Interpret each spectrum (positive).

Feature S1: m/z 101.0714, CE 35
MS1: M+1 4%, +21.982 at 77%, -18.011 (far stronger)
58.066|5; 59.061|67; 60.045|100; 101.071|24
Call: Peaks explained: 60.045 C2H6NO+, 59.061 C2H7N2+, 58.066 C3H8N+. Ion formula C4H9N2O+; adduct and structure open. Elutes at 655 s.

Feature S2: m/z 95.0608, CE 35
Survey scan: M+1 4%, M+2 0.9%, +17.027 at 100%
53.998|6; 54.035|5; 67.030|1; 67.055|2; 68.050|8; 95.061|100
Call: Fragment formulas: 68.050 C4H6N+, 54.035 C3H4N+. Ion formula C5H7N2+; adduct and structure open. Elutes at 663 s.

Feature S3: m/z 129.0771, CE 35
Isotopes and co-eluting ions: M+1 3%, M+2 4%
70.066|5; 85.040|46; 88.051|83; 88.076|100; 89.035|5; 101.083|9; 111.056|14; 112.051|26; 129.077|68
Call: Main product ions: 112.051 C4H6N3O+, 85.040 C3H5N2O+. Ion formula C4H9N4O+; adduct and structure open. Likely class: Carboxylic acids and derivatives. Elutes at 650 s.

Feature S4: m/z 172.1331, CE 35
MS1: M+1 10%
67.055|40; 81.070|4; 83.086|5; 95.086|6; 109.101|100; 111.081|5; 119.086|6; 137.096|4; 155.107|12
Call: Ion formula C9H18NO2+; adduct and structure open. Elutes at 669 s.

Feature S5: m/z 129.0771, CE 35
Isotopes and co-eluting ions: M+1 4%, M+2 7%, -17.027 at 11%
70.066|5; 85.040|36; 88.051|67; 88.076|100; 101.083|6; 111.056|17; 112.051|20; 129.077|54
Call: Main product ions: 112.051 C4H6N3O+, 85.040 C3H5N2O+. Ion formula C4H9N4O+; adduct and structure open. Likely class: Carboxylic acids and derivatives. Elutes at 673 s.

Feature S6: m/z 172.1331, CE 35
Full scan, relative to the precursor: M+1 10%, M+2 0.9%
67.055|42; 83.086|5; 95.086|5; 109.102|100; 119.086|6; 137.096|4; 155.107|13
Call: Ion formula C9H18NO2+; adduct and structure open. Elutes at 646 s.

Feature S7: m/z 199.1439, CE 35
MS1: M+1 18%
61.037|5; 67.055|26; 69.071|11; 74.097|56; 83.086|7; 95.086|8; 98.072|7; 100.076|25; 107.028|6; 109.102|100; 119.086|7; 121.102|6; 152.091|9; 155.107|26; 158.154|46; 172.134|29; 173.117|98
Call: Ion formula C10H19N2O2+; adduct and structure open. Elutes at 642 s.

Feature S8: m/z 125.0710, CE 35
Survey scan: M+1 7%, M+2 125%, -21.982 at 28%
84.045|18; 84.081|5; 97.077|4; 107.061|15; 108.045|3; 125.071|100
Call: Main product ions: 107.061 C6H7N2+, 84.045 C4H6NO+. Ion formula C6H9N2O+; adduct and structure open. Elutes at 653 s.

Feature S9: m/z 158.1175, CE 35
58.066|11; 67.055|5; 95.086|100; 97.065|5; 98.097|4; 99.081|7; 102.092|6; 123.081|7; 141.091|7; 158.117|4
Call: Assigned ions: 141.091 C8H13O2+, 123.081 C8H11O+, 99.081 C6H11O+, 95.086 C7H11+. Ion formula C8H16NO2+; adduct and structure open. Elutes at 647 s.
Candidates for C8H15NO2 [M+H]+, with the chance of each: tranexamic acid, NCC1CCC(C(=O)O)CC1 25%; none of these 75%

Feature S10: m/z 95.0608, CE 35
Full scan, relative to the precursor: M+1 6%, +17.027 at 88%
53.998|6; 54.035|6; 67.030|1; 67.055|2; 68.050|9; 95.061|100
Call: Ion formula C5H7N2+; adduct and structure open. Elutes at 640 s.

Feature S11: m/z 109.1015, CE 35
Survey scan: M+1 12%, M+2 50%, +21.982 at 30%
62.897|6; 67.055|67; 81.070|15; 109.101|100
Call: Ion formula C8H13+; adduct and structure open. Elutes at 694 s.

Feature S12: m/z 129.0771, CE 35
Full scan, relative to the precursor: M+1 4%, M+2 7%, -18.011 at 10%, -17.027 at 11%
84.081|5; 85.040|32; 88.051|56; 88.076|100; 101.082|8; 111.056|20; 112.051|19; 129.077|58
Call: Main product ions: 112.051 C4H6N3O+, 85.040 C3H5N2O+. Ion formula C4H9N4O+; adduct and structure open. Likely class: Carboxylic acids and derivatives. Elutes at 695 s.

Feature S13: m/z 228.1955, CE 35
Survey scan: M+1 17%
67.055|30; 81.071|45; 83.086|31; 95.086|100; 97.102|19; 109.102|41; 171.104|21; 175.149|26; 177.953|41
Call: Ion formula C13H26NO2+; adduct and structure open. Elutes at 649 s.

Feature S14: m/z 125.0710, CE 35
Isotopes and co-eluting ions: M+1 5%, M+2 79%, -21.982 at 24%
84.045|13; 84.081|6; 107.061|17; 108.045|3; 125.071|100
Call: Assigned ions: 108.045 C6H6NO+, 107.061 C6H7N2+, 84.045 C4H6NO+. Ion formula C6H9N2O+; adduct and structure open. Elutes at 675 s.

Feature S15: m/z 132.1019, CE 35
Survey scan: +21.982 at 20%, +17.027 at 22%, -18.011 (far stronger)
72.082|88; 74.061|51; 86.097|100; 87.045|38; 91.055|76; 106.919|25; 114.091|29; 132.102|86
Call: Fragment formulas: 87.045 C4H7O2+, 86.097 C5H12N+, 74.061 C3H8NO+, 72.082 C4H10N+. Ion formula C6H14NO2+; adduct and structure open. Elutes at 671 s.

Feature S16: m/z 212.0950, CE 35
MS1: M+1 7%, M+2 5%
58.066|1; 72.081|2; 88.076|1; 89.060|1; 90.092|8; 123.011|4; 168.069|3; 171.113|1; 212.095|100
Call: Peaks explained: 168.069 C5H14NO3S+, 123.011 C3H7O3S+, 90.092 C4H12NO+, 72.081 C4H10N+. Ion formula C7H18NO4S+; adduct and structure open. Likely class: Organic sulfonic acids and derivatives. Elutes at 659 s.
Candidates for C7H17NO4S [M+H]+, with the chance of each: C[N+](C)(CCO)CCCS(=O)(=O)[O-] 30%; none of these 70%

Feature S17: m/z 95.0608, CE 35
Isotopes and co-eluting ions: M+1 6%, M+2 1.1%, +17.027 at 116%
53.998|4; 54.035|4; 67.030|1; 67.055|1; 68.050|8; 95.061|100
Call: Ion formula C5H7N2+; adduct and structure open. Elutes at 685 s.

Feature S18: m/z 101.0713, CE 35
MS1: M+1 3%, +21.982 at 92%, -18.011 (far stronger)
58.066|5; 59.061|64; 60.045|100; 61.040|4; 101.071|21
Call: Ion formula C4H9N2O+; adduct and structure open. Elutes at 677 s.

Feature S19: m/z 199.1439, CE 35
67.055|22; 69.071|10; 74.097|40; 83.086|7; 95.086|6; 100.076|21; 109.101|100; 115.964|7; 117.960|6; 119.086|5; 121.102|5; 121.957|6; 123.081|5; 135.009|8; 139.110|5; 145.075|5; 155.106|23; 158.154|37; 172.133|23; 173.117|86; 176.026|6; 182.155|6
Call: Ion formula C10H19N2O2+; adduct and structure open. Elutes at 687 s.

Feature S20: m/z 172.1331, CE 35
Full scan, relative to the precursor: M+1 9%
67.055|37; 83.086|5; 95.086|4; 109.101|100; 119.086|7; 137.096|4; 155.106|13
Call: Main product ions: 155.106 C9H15O2+, 119.086 C9H11+, 109.101 C8H13+, 67.055 C5H7+. Ion formula C9H18NO2+; adduct and structure open. Elutes at 691 s.

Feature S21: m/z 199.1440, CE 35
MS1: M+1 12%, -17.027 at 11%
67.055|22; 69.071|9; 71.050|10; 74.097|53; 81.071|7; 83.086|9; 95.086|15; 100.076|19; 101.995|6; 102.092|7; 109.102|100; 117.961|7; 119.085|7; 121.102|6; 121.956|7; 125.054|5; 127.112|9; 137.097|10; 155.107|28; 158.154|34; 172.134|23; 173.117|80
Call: Ion formula C10H19N2O2+; adduct and structure open. Elutes at 665 s.

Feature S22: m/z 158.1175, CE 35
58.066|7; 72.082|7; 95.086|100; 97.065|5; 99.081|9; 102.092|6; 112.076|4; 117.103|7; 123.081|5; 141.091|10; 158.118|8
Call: Ion formula C8H16NO2+; adduct and structure open. Elutes at 669 s.
Candidates for C8H15NO2 [M+H]+, with the chance of each: tranexamic acid, NCC1CCC(C(=O)O)CC1 25%; none of these 75%

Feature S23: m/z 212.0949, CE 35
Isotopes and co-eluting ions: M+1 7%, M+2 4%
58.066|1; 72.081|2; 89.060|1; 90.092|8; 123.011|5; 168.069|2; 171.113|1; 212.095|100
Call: Ion formula C7H18NO4S+; adduct and structure open. Likely class: Organic sulfonic acids and derivatives. Elutes at 681 s.
Candidates for C7H17NO4S [M+H]+, with the chance of each: C[N+](C)(CCO)CCCS(=O)(=O)[O-] 30%; none of these 70%

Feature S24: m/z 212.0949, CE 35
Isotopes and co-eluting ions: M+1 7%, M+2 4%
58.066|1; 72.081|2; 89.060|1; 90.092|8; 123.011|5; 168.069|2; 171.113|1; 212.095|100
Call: Ion formula C7H18NO4S+; adduct and structure open. Likely class: Organic sulfonic acids and derivatives. Elutes at 636 s.
Candidates for C7H17NO4S [M+H]+, with the chance of each: C[N+](C)(CCO)CCCS(=O)(=O)[O-] 30%; none of these 70%

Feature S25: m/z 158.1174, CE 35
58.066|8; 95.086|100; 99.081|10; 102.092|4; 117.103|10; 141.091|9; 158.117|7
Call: Ion formula C8H16NO2+; adduct and structure open. Elutes at 694 s.
Candidates for C8H15NO2 [M+H]+, with the chance of each: tranexamic acid, NCC1CCC(C(=O)O)CC1 25%; none of these 75%

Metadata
Sample: blank or medium control
